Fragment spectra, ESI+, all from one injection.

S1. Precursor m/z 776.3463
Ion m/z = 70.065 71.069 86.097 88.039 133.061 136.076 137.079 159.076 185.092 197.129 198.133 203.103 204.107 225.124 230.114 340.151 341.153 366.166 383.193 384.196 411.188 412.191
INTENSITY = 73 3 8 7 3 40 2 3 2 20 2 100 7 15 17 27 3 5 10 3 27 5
assignment = [C4H8N+] - [C5H12N+] [C3H6NO2+] - [C8H10NO+] - - - [C10H17N2O2+] - [C8H15N2O4+] - [C11H17N2O3+] [C9H16N3O4+] [C15H22N3O6+] - [C17H24N3O6+] - - - -
Annotation: C35H50N7O13+; most likely C35H49N7O13 as [M+H]+. No structure assigned. Likely class: Polypeptides. tR 246 s.
Structure candidates for C35H49N7O13 [M+H]+, most likely first: CC(C)CC(NC(=O)C1CCC(=O)N1)C(=O)NC(CC(=O)O)C(=O)NC(C)C(=O)NC(Cc1ccc(O)cc1)C(=O)N1CCCC1C(=O)NC(CO)C(=O)O (in silico), p=13%; CCC(C)C(NC(=O)C1CCC(=O)N1)C(=O)NC(CC(=O)O)C(=O)NC(C)C(=O)NC(Cc1ccc(O)cc1)C(=O)N1CCCC1C(=O)NC(CO)C(=O)O (in silico), p=5%; none of these, p=82%

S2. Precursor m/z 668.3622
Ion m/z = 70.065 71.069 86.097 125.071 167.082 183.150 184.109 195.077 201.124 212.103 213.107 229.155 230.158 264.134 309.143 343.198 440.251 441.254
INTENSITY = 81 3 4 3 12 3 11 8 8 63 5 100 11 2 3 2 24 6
assignment = [C4H8N+] - - - [C8H11N2O2+] - [C8H14N3O2+] [C9H11N2O3+] [C9H17N2O3+] [C9H14N3O3+] - [C11H21N2O3+] - - - - - -
Annotation: C30H50N7O10+; most likely C30H49N7O10 as [M+H]+. No structure assigned. tR 247 s.

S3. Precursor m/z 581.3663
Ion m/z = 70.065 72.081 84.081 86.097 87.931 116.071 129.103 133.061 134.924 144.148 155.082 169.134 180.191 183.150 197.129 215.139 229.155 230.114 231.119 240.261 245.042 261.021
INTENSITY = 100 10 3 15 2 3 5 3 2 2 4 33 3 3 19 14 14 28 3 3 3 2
assignment = [C4H8N+] [C4H10N+] - [C5H12N+] - - [C6H13N2O+] - - - - [C9H17N2O+] - - [C10H17N2O2+] [C10H19N2O3+] [C11H21N2O3+] [C9H16N3O4+] - - - -
Annotation: The ion is C28H49N6O7+. tR 248 s.

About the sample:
Organism or sample type: Staphylococcus aureus
Instrument: Q Exactive
Preparation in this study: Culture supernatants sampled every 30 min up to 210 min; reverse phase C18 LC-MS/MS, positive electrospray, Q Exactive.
Sample: material: culture supernatant; method: C18 reverse phase, positive mode, Q Exactive; time: 090 min; medium: RPMI + 10% LB
Data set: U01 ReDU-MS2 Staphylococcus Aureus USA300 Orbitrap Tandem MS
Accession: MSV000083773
